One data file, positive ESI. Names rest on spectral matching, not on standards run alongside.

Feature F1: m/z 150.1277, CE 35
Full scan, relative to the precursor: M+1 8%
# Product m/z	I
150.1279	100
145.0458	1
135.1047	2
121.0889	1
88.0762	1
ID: The ion is C10H16N+. Elutes at 675 s.
Assigned peaks: m/z 150.1279 C10H16N+ precursor | m/z 135.1047 C9H13N+• | m/z 121.0889 C8H11N+•

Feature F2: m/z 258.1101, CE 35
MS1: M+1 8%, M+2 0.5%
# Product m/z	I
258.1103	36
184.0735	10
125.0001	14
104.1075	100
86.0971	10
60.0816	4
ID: Glycero-3-phosphocholine, C8H21NO6P, [M]+, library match (level 2). SMILES C[N+](C)(C)CCOP(=O)(O)OCC(O)CO. Elutes at 678 s.
Assigned peaks: m/z 258.1103 C8H21NO6P+ precursor | m/z 184.0735 C5H15NO4P+ | m/z 125.0001 C2H6O4P+ | m/z 104.1075 C5H14NO+ | m/z 86.0971 C5H12N+ | m/z 60.0816 C3H10N+

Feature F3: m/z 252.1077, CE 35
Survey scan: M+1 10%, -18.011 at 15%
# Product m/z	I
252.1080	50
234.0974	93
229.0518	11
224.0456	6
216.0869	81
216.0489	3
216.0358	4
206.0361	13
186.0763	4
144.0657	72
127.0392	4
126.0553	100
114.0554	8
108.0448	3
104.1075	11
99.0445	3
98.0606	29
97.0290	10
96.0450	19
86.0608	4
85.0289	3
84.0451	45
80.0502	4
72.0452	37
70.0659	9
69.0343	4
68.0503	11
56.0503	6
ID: C9H18NO7+; most likely C9H17NO7 as [M+H]+. No structure assigned. Elutes at 680 s.
Assigned peaks: m/z 252.1080 C9H18NO7+ precursor | m/z 234.0974 C9H16NO6+ | m/z 216.0869 C9H14NO5+ | m/z 186.0763 C8H12NO4+ | m/z 144.0657 C6H10NO3+ | m/z 126.0553 C6H8NO2+ | m/z 114.0554 C5H8NO2+ | m/z 104.1075 C5H14NO+ | m/z 98.0606 C5H8NO+ | m/z 97.0290 C5H5O2+ | m/z 96.0450 C5H6NO+ | m/z 86.0608 C4H8NO+ | m/z 84.0451 C4H6NO+ | m/z 80.0502 C5H6N+ | m/z 72.0452 C3H6NO+ | m/z 70.0659 C4H8N+ | m/z 68.0503 C4H6N+ | m/z 56.0503 C3H6N+
Possible structures for C9H17NO7 [M+H]+ (probability): CC(OC(C(N)C=O)C(O)C(O)CO)C(=O)O 30% | Muramic acid, CC(OC1C(N)C(O)OC(CO)C1O)C(=O)O 16% | CC(OC1C(N)C(O)OC1C(O)CO)C(=O)O 6% | CC(OC1C(N)C(O)OCC(O)C1O)C(=O)O 6% | none of these 42%

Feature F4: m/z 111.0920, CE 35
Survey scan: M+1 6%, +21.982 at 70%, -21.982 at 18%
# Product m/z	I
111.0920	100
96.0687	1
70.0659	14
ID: The ion is C6H11N2+. Elutes at 684 s.
Assigned peaks: m/z 111.0920 C6H11N2+ precursor | m/z 70.0659 C4H8N+

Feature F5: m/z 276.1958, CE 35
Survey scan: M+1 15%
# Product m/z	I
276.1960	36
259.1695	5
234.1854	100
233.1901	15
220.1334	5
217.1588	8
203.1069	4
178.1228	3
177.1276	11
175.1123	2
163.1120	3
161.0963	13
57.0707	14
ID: The ion is C17H26NO2+. Elutes at 685 s.
Assigned peaks: m/z 276.1960 C17H26NO2+ precursor | m/z 259.1695 C17H23O2+ | m/z 234.1854 C15H24NO+ | m/z 233.1901 C16H25O+ | m/z 220.1334 C13H18NO2+ | m/z 217.1588 C15H21O+ | m/z 203.1069 C13H15O2+ | m/z 177.1276 C12H17O+ | m/z 161.0963 C11H13O+ | m/z 57.0707 C4H9+

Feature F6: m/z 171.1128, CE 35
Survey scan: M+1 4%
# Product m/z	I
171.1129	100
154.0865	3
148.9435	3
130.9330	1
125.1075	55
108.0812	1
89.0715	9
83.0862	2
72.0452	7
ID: C8H15N2O2+; most likely C8H14N2O2 as [M+H]+. No structure assigned. Likely class: Carboxylic acids and derivatives. Elutes at 686 s.
Assigned peaks: m/z 171.1129 C8H15N2O2+ precursor | m/z 154.0865 C8H12NO2+ | m/z 125.1075 C7H13N2+ | m/z 89.0715 C3H9N2O+ | m/z 83.0862 C6H11+ | m/z 72.0452 C3H6NO+

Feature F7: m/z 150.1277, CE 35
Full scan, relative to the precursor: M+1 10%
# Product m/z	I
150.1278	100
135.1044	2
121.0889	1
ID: The ion is C10H16N+. Elutes at 687 s.
Assigned peaks: m/z 150.1278 C10H16N+ precursor | m/z 135.1044 C9H13N+• | m/z 121.0889 C8H11N+•

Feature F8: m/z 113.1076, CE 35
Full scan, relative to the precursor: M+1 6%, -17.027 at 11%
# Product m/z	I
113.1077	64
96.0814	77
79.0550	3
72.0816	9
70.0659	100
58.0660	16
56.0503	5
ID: C6H13N2+; most likely C6H12N2 as [M+H]+. No structure assigned. Elutes at 687 s.
Assigned peaks: m/z 113.1077 C6H13N2+ precursor | m/z 96.0814 C6H10N+ | m/z 72.0816 C4H10N+ | m/z 70.0659 C4H8N+ | m/z 58.0660 C3H8N+ | m/z 56.0503 C3H6N+

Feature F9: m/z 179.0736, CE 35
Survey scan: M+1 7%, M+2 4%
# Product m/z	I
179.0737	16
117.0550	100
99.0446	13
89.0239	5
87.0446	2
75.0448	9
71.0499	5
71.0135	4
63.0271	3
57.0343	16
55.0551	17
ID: Level 2: C7H14O3S | [M+H]+ | C[S+](C)CCC(O)CC(=O)[O-]. Elutes at 688 s.
Assigned peaks: m/z 179.0737 C7H15O3S+ precursor | m/z 117.0550 C5H9O3+ | m/z 99.0446 C5H7O2+ | m/z 89.0239 C3H5O3+ | m/z 87.0446 C4H7O2+ | m/z 75.0448 C3H7O2+ | m/z 71.0499 C4H7O+ | m/z 71.0135 C3H3O2+ | m/z 63.0271 C2H7S+ | m/z 57.0343 C3H5O+ | m/z 55.0551 C4H7+

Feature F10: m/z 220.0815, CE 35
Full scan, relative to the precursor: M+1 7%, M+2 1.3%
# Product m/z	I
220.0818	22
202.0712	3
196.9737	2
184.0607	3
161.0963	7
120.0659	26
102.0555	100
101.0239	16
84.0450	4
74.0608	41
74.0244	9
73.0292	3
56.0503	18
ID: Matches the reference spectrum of O-succinyl-homoserine. Formula C8H13NO6, ion [M+H]+, structure NC(CCOC(=O)CCC(=O)O)C(=O)O. Elutes at 691 s.
Assigned peaks: m/z 220.0818 C8H14NO6+ precursor | m/z 202.0712 C8H12NO5+ | m/z 184.0607 C8H10NO4+ | m/z 120.0659 C4H10NO3+ (*OCCC(N)C(=O)O) | m/z 102.0555 C4H8NO2+ (*CCC(N)C(=O)O) | m/z 101.0239 C4H5O3+ (*C(=O)CCC(=O)O) | m/z 84.0450 C4H6NO+ | m/z 74.0608 C3H8NO+ | m/z 74.0244 C2H4NO2+ | m/z 73.0292 C3H5O2+ | m/z 56.0503 C3H6N+

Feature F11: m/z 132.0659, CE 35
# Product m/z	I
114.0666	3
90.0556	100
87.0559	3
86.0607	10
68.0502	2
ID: C5H10NO3+; most likely C5H9NO3 as [M+H]+. No structure assigned. Elutes at 692 s.
Assigned peaks: m/z 90.0556 C3H8NO2+ | m/z 86.0607 C4H8NO+
Possible structures for C5H9NO3 [M+H]+ (probability): N-acetylalanine, CC(=O)NC(C)C(=O)O 28% | none of these 72%

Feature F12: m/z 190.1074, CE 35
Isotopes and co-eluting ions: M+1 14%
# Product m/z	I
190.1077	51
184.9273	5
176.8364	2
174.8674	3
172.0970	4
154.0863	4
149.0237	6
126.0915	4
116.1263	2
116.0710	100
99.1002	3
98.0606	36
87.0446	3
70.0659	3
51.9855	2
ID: The ion is C8H16NO4+. Elutes at 695 s.
Assigned peaks: m/z 190.1077 C8H16NO4+ precursor | m/z 172.0970 C8H14NO3+ | m/z 116.0710 C5H10NO2+ | m/z 98.0606 C5H8NO+

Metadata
Acquired on: Q Exactive
Study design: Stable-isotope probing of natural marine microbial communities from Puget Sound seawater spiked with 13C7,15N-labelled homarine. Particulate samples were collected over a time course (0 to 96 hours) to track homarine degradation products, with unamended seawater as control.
Material: standard mix of compounds in water
Run type: standard
Method: HILIC positive mode DDA
Sample metadata: sample source: Standards; chromatography: HILIC; SeQuant ZIC- pHILIC (150 x 2.1mm,5um)
Project: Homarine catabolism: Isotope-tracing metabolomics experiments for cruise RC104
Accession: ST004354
